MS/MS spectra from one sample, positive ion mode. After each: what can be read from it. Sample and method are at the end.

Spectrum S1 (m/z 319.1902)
55.055:11[C4H7+] 67.054:10[C5H7+] 69.070:8[C5H9+] 79.054:8[C6H7+] 81.070:16[C6H9+] 91.054:8[C7H7+] 93.070:16[C7H9+] 95.086:12[C7H11+] 105.070:9[C8H9+] 107.086:14[C8H11+] 109.101:12[C8H13+] 119.086:10[C9H11+] 121.101:11[C9H13+] 135.080:9[C9H11O+] 137.060:28[C8H9O2+] 137.096:12[C9H13O+] 148.076:12 149.096:19[C10H13O+] 165.091:100[C10H13O2+] 166.086:10 177.091:12[C11H13O2+] 189.091:11[C12H13O2+] 203.107:29[C13H15O2+] 209.133:7[C16H17+] 283.170:22[C19H23O2+ (2 H2O lost)] 301.180:39[C19H25O3+ (H2O lost)] 301.216:10 319.190:23[C19H27O4+ precursor]
What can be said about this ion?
Likely formula C19H26O4 ([M+H]+, ion C19H27O4+). RT = 168 s.
Possible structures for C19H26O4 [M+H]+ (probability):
- Cc1c(C)c2c(c(C)c1O)C=CC(C)(CCCC(C)C(=O)O)O2 (in silico), p=0.12
- not listed, p=0.88

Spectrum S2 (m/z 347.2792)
55.055:25[C4H7+] 67.054:79[C5H7+] 69.070:32[C5H9+] 79.054:32[C6H7+] 81.070:100[C6H9+] 91.054:26[C7H7+] 93.070:46[C7H9+] 95.086:82[C7H11+] 105.070:31[C8H9+] 107.086:34[C8H11+] 109.101:40[C8H13+] 119.086:22[C9H11+] 121.101:34[C9H13+] 123.117:22[C9H15+] 131.086:20[C10H11+] 133.101:25[C10H13+] 135.081:26[C9H11O+] 135.117:19[C10H15+] 145.101:18[C11H13+] 147.117:17[C11H15+] 159.117:17[C12H15+] 165.055:21 261.221:18[C18H29O+ (CH10O4 lost)] 275.201:16 279.232:68[C18H31O2+ (CH8O3 lost)] 293.212:24 293.248:21[C19H33O2+ (3 H2O lost)] 329.212:17
Best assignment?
Likely formula C19H38O5 ([M+H]+, ion C19H39O5+). RT = 171 s.
Possible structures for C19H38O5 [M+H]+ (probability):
- methyl (9S,12S,13S)-9,12,13-trihydroxyoctadecanoate, CCCCCC(O)C(O)CCC(O)CCCCCCCC(=O)OC, p=0.30
- methyl 9,10,13-trihydroxyoctadecanoate, CCCCCC(O)CCC(O)C(O)CCCCCCCC(=O)OC, p=0.05
- methyl 9,10,12-trihydroxyoctadecanoate, CCCCCCC(O)CC(O)C(O)CCCCCCCC(=O)OC, p=0.03
- CCCCCC(O)C(O)CC(O)CCCCCCCCC(=O)OC (in silico), p=0.03
- not listed, p=0.59

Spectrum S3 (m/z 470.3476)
55.055:5[C4H7+] 57.034:3 60.081:18[C3H10N+] 67.054:9[C5H7+] 69.070:6[C5H9+] 79.054:6[C6H7+] 81.070:11[C6H9+] 83.086:4[C6H11+] 85.028:100[C4H5O2+] 91.054:4[C7H7+] 93.070:10[C7H9+] 95.086:9[C7H11+] 97.101:2 105.070:3 107.086:6[C8H11+] 109.101:4 119.086:3 121.101:10[C9H13+] 133.101:3 135.117:7[C10H15+] 144.102:5[C7H14NO2+] 147.117:2 149.133:2 277.216:7[C18H29O2+] 345.180:4 361.237:2 379.248:6 470.347:78[C26H48NO6+ precursor]
Identity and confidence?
Lipid: CAR 19:2;O2 (C26H47NO6, [M+H]+). RT = 172 s

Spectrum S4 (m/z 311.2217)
55.055:62[C4H7+] 57.070:22[C4H9+] 67.054:88[C5H7+] 69.070:48[C5H9+] 71.086:27[C5H11+] 79.054:56[C6H7+] 81.070:100[C6H9+] 83.086:31[C6H11+] 91.054:42[C7H7+] 92.049:21 93.070:71[C7H9+] 95.086:82[C7H11+] 97.101:24[C7H13+] 105.070:40[C8H9+] 107.086:44[C8H11+] 108.044:52 109.101:46[C8H13+] 119.086:33[C9H11+] 121.101:36[C9H13+] 131.086:24[C10H11+] 133.101:35[C10H13+] 139.112:21[C9H15O+] 145.101:24[C11H13+] 156.011:40 156.077:64 275.201:67[C18H27O2+ (2 H2O lost)] 279.232:29 293.213:99
Identity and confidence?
Composition C18H31O4+; not identified further. RT = 173 s

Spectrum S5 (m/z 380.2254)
55.055:6[C4H7+] 67.054:9[C5H7+] 69.070:25[C5H9+] 72.081:8[C4H10N+] 75.026:78[C3H7S+] 81.070:15[C6H9+] 86.096:5[C5H12N+] 91.054:5[C7H7+] 92.053:13[C3H10NS+] 93.070:7[C7H9+] 95.086:14[C7H11+] 105.070:6[C8H9+] 107.086:5[C8H11+] 109.101:4[C8H13+] 111.117:9[C8H15+] 123.080:11[C8H11O+] 135.081:6[C9H11O+] 139.112:8[C9H15O+] 151.075:100[C9H11O2+] 177.091:9[C11H13O2+] 191.107:34[C12H15O2+] 203.107:5[C13H15O2+] 230.157:57[C12H24NOS+] 242.157:11[C13H24NOS+] 271.169:10[C18H23O2+] 289.180:6[C18H25O3+ (C3H9NS lost)] 362.288:11 380.226:26[C21H34NO3S+ precursor]
Best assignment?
Likely formula C21H33NO3S ([M+H]+, ion C21H34NO3S+). RT = 173 s.
Possible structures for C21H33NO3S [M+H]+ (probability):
- CSCCNC(=O)C(C)CCCC1(C)CCc2cc(O)c(C)c(C)c2O1 (in silico), p=0.21
- not listed, p=0.79

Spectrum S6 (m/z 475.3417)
55.055:5[C4H7+] 67.054:7[C5H7+] 69.070:6[C5H9+] 71.049:3 79.054:5[C6H7+] 81.070:12[C6H9+] 91.054:4[C7H7+] 93.070:10[C7H9+] 95.086:9[C7H11+] 105.070:8[C8H9+] 107.086:8[C8H11+] 109.101:8[C8H13+] 119.086:7[C9H11+] 121.101:10[C9H13+] 125.096:4[C8H13O+] 127.112:6[C8H15O+] 131.086:3 133.101:7[C10H13+] 135.117:4 143.106:3 145.101:5[C11H13+] 147.117:4 149.096:100[C10H13O+] 155.107:4[C9H15O2+] 165.091:3 171.117:3 189.127:29[C13H17O+] 439.323:6
Annotation?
Ion formula probably C29H47O5+. RT = 174 s

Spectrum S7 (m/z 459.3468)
55.055:6[C4H7+] 67.054:8[C5H7+] 69.070:8[C5H9+] 79.054:6[C6H7+] 81.070:15[C6H9+] 85.028:5[C4H5O2+] 86.096:5 91.054:6[C7H7+] 93.070:12[C7H9+] 95.086:13[C7H11+] 105.070:10[C8H9+] 107.086:10[C8H11+] 109.101:11[C8H13+] 119.086:10[C9H11+] 121.101:11[C9H13+] 125.096:4[C8H13O+] 133.101:8[C10H13+] 143.107:6[C8H15O2+] 145.101:5[C11H13+] 147.117:4[C11H15+] 149.096:100[C10H13O+] 151.075:12[C9H11O2+] 159.117:5[C12H15+] 165.091:18[C10H13O2+] 189.127:18[C13H17O+] 191.107:5[C12H15O2+] 441.337:5[C29H45O3+ (H2O lost)] 459.349:8[C29H47O4+ precursor]
What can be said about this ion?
Composition C29H47O4+; not identified further. Another ion of the same compound would help confirm this. RT = 174 s

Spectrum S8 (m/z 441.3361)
55.055:3 67.054:5[C5H7+] 69.070:5[C5H9+] 79.054:4 81.070:11[C6H9+] 91.054:4 93.070:9[C7H9+] 95.086:9[C7H11+] 105.070:7[C8H9+] 107.086:6[C8H11+] 109.101:7[C8H13+] 117.034:3 119.086:5[C9H11+] 121.101:9[C9H13+] 133.101:6[C10H13+] 135.117:3 145.028:7[C9H5O2+] 145.101:4 149.096:100[C10H13O+] 151.075:5[C9H11O2+] 159.117:3 165.091:8[C10H13O2+] 177.055:14[C10H9O3+] 189.127:12[C13H17O+] 265.155:5 300.261:8 423.330:4 441.341:14[C29H45O3+ precursor]
What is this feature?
Composition C29H45O3+; not identified further. RT = 174 s.
Possible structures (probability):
- 13'-hydroxy-alpha-tocotrienol, CC(=CCCC(C)=CCCC(C)=CCCC1(C)CCc2c(C)c(O)c(C)c(C)c2O1)CO as [M+H]+, p=0.10
- CC(C)C1=C2C3CCC4C(C)(CCC5C(C)(C)C(O)CCC54C)C3CCC2(C=O)CC1=O as [M+H]+, p=0.06
- CC(=CCCC(C)=CCCC(C)=CCCC(C)(O)CCc1c(C)c(O)c(C)c(C)c1O)CO as [M+H-H2O]+, p=0.04
- CC1C(=O)CCC2C3(C)CCC4CC5CC(C)(C)CCC5(C)CC4(C)C3C(=O)CC12C=O as [M+H]+, p=0.03
- not listed, p=0.77

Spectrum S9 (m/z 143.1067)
55.018:3 55.055:26[C4H7+ (C4H8O2 lost)] 57.070:18[C4H9+ (C4H6O2 lost)] 67.054:13[C5H7+ (C3H8O2 lost)] 69.034:20[C4H5O+ (C4H10O lost)] 69.070:8[C5H9+ (C3H6O2 lost)] 70.065:12 71.049:100[C4H7O+ (C4H8O lost)] 72.081:3 73.065:8[C4H9O+ (C4H6O lost)] 79.054:10[C6H7+ (C2H8O2 lost)] 81.070:9[C6H9+ (C2H6O2 lost)] 83.049:9[C5H7O+ (C3H8O lost)] 83.086:9[C6H11+ (C2H4O2 lost)] 84.044:3 85.065:44[C5H9O+ (C3H6O lost)] 86.096:4 97.029:18 97.065:9[C6H9O+ (C2H6O lost)] 97.076:4 97.101:22[C7H13+ (CH2O2 lost)] 98.060:10 107.086:41[C8H11+ (2 H2O lost)] 125.023:37 125.060:4 125.096:26[C8H13O+ (H2O lost)] 128.062:28 143.107:13[C8H15O2+ precursor]
Identity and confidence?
Level 4: C8H14O2 | [M+H]+. RT = 174 s

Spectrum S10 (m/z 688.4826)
57.034:3 59.049:100[C3H7O+] 103.075:11[C5H11O2+] 117.091:7[C6H13O2+] 131.070:73[C6H11O3+] 175.133:4 189.112:5[C9H17O4+] 247.154:2
Identity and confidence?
Likely formula C33H66O13 ([M+NH4]+, ion C33H70NO13+). RT = 175 s.
Possible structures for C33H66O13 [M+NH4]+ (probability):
- CC(O)COC(C)COC(C)COC(C)COC(C)COC(C)COC(C)COC(C)COC(C)COC(C)COC(C)C(=O)O (in silico), p=0.10
- CC(O)COC(C)COC(C)COC(C)COC(C)COC(C)COC(C)COC(C)COC(C)COC(C)COCCC(=O)O, p=0.08
- not listed, p=0.82

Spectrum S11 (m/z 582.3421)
81.070:3 95.086:2 105.070:3 119.086:2 128.049:2 145.101:3 146.060:100[C9H8NO+] 174.055:17[C10H8NO2+] 192.066:46[C10H10NO3+] 355.263:15[C24H35O2+]
Annotation?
Likely formula C34H47NO7 ([M+H]+, ion C34H48NO7+). RT = 175 s.
Possible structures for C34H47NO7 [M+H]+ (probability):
- CC(CCC(=O)O)C1CCC2C3C(O)CC4CC(OC(=O)CC5C(=O)Nc6ccccc65)CCC4(C)C3CC(O)C12C (in silico), p=0.17
- not listed, p=0.83

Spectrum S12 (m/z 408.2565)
55.055:6[C4H7+] 67.054:13[C5H7+] 69.070:6[C5H9+] 75.026:35[C3H7S+] 79.054:8[C6H7+] 81.070:22[C6H9+] 86.096:9[C5H12N+] 91.054:7[C7H7+] 92.053:9[C3H10NS+] 93.070:15[C7H9+] 95.086:22[C7H11+] 105.070:10[C8H9+] 107.086:16[C8H11+] 109.101:11[C8H13+] 119.086:6[C9H11+] 121.101:12[C9H13+] 133.101:12[C10H13+] 135.117:26[C10H15+] 147.117:16[C11H15+] 149.132:8[C11H17+] 161.133:15[C12H17+] 187.148:11[C14H19+] 243.211:100[C18H27+] 271.206:9[C19H27O+] 289.216:14[C19H29O2+] 317.211:7[C20H29O3+ (C3H9NS lost)] 390.265:7 408.256:65[C23H38NO3S+ precursor]
Identity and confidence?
Ion formula probably C23H38NO3S+. RT = 176 s

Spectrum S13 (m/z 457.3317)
55.055:9[C4H7+] 67.054:12[C5H7+] 69.070:13[C5H9+] 70.065:6 79.054:8[C6H7+] 81.070:22[C6H9+] 85.028:22[C4H5O2+] 91.054:8[C7H7+] 93.070:18[C7H9+] 95.086:21[C7H11+] 105.070:15[C8H9+] 107.086:18[C8H11+] 109.101:17[C8H13+] 119.086:13[C9H11+] 121.101:17[C9H13+] 123.117:7[C9H15+] 133.101:11[C10H13+] 135.117:9[C10H15+] 145.101:9[C11H13+] 147.117:7[C11H15+] 149.096:100[C10H13O+] 159.117:8[C12H15+] 161.132:7[C12H17+] 165.091:19[C10H13O2+] 189.128:11[C13H17O+] 205.123:7[C13H17O2+] 439.315:8 457.333:28[C29H45O4+ precursor]
What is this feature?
Composition C29H45O4+; not identified further. Class: Prenol lipids. RT = 177 s

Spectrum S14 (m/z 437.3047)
55.055:17[C4H7+] 67.054:25[C5H7+] 69.070:29[C5H9+] 79.054:21[C6H7+] 81.070:43[C6H9+] 91.054:22[C7H7+] 93.070:47[C7H9+] 95.086:35[C7H11+] 105.070:37[C8H9+] 107.086:44[C8H11+] 109.101:30[C8H13+] 119.086:41[C9H11+] 121.101:36[C9H13+] 131.086:14[C10H11+] 133.101:23[C10H13+] 137.096:16 145.101:26[C11H13+] 147.117:37[C11H15+] 149.096:80[C10H13O+] 149.132:22[C11H17+] 157.101:14[C12H13+] 159.117:23[C12H15+] 161.132:13[C12H17+] 165.091:100 185.133:25[C14H17+] 189.127:16 201.164:15[C15H21+] 205.122:18
Annotation?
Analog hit: enoxolone | CC1(C(=O)O)CCC2(C)CCC3(C)C(=CC(=O)C4C5(C)CCC(O)C(C)(C)C5CCC43C)C2C1 | [M+H-H2O]+ | delta -16.0313 | -CH4. 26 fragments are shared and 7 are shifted. That gives C29H41O3+. The link is tentative. RT = 179 s

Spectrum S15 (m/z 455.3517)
55.055:28[C4H7+] 67.054:33[C5H7+] 69.070:35[C5H9+] 81.070:58[C6H9+] 91.054:25[C7H7+] 93.070:52[C7H9+] 95.086:61[C7H11+] 97.101:30[C7H13+] 105.070:45[C8H9+] 107.086:57[C8H11+] 109.101:52[C8H13+] 119.086:53[C9H11+] 121.101:51[C9H13+] 125.096:29[C8H13O+] 131.086:27[C10H11+] 133.101:38[C10H13+] 135.117:32[C10H15+] 143.107:46[C8H15O2+] 145.101:41[C11H13+] 147.117:33[C11H15+] 149.096:100[C10H13O+] 159.117:35[C12H15+] 161.133:31[C12H17+] 165.091:73[C10H13O2+] 173.132:27[C13H17+] 185.133:42[C14H17+] 187.148:26[C14H19+] 437.347:59
Best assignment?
C30H47O3+ fits the precursor and fragments; [M+H]+ of C30H46O3. Structure not assigned. RT = 180 s

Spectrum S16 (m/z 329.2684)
55.055:24[C4H7+] 67.054:70[C5H7+] 69.070:27[C5H9+] 71.049:10[C4H7O+] 79.054:25[C6H7+] 81.070:100[C6H9+] 83.086:13[C6H11+] 91.054:14[C7H7+] 93.070:33[C7H9+] 95.086:86[C7H11+] 97.101:10[C7H13+] 105.070:12[C8H9+] 107.086:23[C8H11+] 109.101:44[C8H13+] 119.086:12[C9H11+] 121.101:22[C9H13+] 123.117:19[C9H15+] 131.086:9[C10H11+] 133.101:13[C10H13+] 135.117:19[C10H15+] 137.133:10[C10H17+] 147.117:12[C11H15+] 148.052:16 161.132:12[C12H17+] 243.211:11[C18H27+ (CH10O4 lost)] 261.222:25[C18H29O+ (CH8O3 lost)] 279.232:91[C18H31O2+ (CH6O2 lost)] 297.242:16[C18H33O3+ (CH4O lost)]
Best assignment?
Likely formula C19H36O4 ([M+H]+, ion C19H37O4+). RT = 180 s

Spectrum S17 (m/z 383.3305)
55.055:16[C4H7+] 67.054:30[C5H7+] 69.070:48[C5H9+] 79.054:21[C6H7+] 81.070:100[C6H9+] 91.054:23[C7H7+] 93.070:40[C7H9+] 95.086:52[C7H11+] 105.070:42[C8H9+] 107.086:38[C8H11+] 109.101:45[C8H13+] 119.086:29[C9H11+] 121.101:27[C9H13+] 127.112:16[C8H15O+] 131.086:23[C10H11+] 133.101:37[C10H13+] 135.117:22[C10H15+] 145.101:39[C11H13+] 147.117:32[C11H15+] 149.133:16[C11H17+] 157.101:32[C12H13+] 159.117:35[C12H15+] 161.133:26[C12H17+] 173.133:14[C13H17+] 175.148:15[C13H19+] 213.164:15[C16H21+] 365.320:65[C27H41+ (H2O lost)] 383.331:84[C27H43O+ precursor]
Annotation?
Composition C27H43O+; not identified further. RT = 180 s

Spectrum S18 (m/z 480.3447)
55.055:5[C4H7+] 60.081:17[C3H10N+] 67.054:4[C5H7+] 69.070:5[C5H9+] 71.073:12 81.070:7[C6H9+] 86.096:82[C5H12N+] 93.070:5[C7H9+] 95.086:6[C7H11+] 98.984:8[H4O4P+] 104.107:95[C5H14NO+] 105.070:5[C8H9+] 107.086:5[C8H11+] 119.086:5[C9H11+] 125.000:58[C2H6O4P+] 126.022:28 157.101:5[C12H13+] 159.117:5[C12H15+] 181.026:14[C5H10O5P+] 184.073:36[C5H15NO4P+] 199.148:4[C15H19+] 209.132:6[C16H17+] 240.100:9[C8H19NO5P+] 319.242:7 337.253:15 339.289:7[C21H39O3+] 462.267:25 480.345:100[C24H51NO6P+ precursor]
What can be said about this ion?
Likely formula C24H50NO6P ([M+H]+, ion C24H51NO6P+). RT = 181 s

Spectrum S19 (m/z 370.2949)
55.055:7[C4H7+] 60.045:20[C2H6NO+] 67.054:20[C5H7+] 69.070:8[C5H9+] 79.054:6[C6H7+] 81.070:28[C6H9+] 83.086:5[C6H11+] 85.028:6[C4H5O2+] 91.054:5[C7H7+] 93.070:9[C7H9+] 95.086:25[C7H11+] 105.070:5[C8H9+] 107.086:6[C8H11+] 109.101:12[C8H13+] 119.086:5[C9H11+] 121.101:7[C9H13+] 123.117:4[C9H15+] 131.086:3[C10H11+] 133.101:4[C10H13+] 135.117:5[C10H15+] 147.117:4[C11H15+] 149.133:3[C11H17+] 154.123:4[C9H16NO+] 158.154:5[C9H20NO+] 161.133:3[C12H17+] 296.258:5[C18H34NO2+ (C3H6O2 lost)] 328.284:12[C19H38NO3+ (C2H2O lost)] 370.295:100[C21H40NO4+ precursor]
What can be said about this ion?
Ion formula probably C21H40NO4+. RT = 181 s

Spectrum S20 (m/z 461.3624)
55.055:13[C4H7+] 59.049:10[C3H7O+] 67.054:15[C5H7+] 69.070:20[C5H9+] 79.054:10[C6H7+] 81.070:35[C6H9+] 83.086:10[C6H11+] 91.054:7[C7H7+] 93.070:14[C7H9+] 95.086:32[C7H11+] 105.070:11[C8H9+] 107.086:11[C8H11+] 109.101:19[C8H13+] 119.086:10[C9H11+] 121.101:10[C9H13+] 123.117:8[C9H15+] 133.101:7[C10H13+] 135.117:6[C10H15+] 137.096:10[C9H13O+] 149.096:49[C10H13O+] 151.076:18[C9H11O2+] 165.091:100[C10H13O2+] 177.091:7[C11H13O2+] 191.107:10[C12H15O2+] 203.107:6[C13H15O2+] 205.123:16[C13H17O2+] 389.251:23 425.345:14
Annotation?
Composition C29H49O4+; not identified further. RT = 183 s

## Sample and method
Sample origin: Mus musculus
Mass spectrometer: Q Exactive
Material: colon contents
Time: 89 days post infection
Treatment: Trypanosoma cruzi infection
Method: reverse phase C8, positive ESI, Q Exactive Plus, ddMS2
Study: Mice GIMap Large-Intestine Positive
MassIVE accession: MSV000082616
